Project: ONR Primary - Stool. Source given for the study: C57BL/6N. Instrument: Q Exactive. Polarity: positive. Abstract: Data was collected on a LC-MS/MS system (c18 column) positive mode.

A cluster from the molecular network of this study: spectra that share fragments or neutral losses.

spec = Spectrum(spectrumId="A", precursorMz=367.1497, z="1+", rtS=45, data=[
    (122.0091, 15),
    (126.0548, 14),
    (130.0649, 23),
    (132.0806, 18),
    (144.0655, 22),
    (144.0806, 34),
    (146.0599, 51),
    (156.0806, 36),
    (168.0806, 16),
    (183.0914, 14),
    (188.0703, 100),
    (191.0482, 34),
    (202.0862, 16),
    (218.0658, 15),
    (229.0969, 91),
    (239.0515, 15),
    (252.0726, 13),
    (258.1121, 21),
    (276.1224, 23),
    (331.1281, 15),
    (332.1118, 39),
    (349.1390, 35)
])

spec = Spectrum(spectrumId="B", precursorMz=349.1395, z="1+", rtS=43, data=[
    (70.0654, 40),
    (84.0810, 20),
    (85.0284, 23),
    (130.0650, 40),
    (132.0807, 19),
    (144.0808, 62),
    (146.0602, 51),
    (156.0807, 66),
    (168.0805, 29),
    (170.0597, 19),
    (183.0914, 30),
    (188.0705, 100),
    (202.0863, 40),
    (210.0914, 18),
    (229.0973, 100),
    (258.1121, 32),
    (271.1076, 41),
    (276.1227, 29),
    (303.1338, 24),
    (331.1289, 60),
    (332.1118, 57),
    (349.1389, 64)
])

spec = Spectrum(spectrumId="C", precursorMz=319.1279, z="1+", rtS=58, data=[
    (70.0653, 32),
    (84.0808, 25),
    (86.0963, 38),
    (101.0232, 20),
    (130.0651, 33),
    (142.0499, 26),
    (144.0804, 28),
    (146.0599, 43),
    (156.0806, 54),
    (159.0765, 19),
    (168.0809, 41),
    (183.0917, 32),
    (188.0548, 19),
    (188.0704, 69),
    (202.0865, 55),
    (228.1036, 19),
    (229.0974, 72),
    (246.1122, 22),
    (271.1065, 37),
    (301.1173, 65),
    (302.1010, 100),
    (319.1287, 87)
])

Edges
B to A: +18.0103, +H2O
C to B: +30.0116, +CH2O

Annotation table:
A: Tentative: 1-beta-D-Glucopyranosyl-L-tryptophan (C17H22N2O7, [M+H]+), NC(Cc1cn(C2OC(CO)C(O)C(O)C2O)c2ccccc12)C(=O)O, or a close isomer. Class: Nucleosides, nucleotides, and analogues / Nucleoside and nucleotide analogues.
B: Ion formula C17H21N2O6+; adduct and structure open.
C: Ion formula C16H19N2O5+; adduct and structure open.
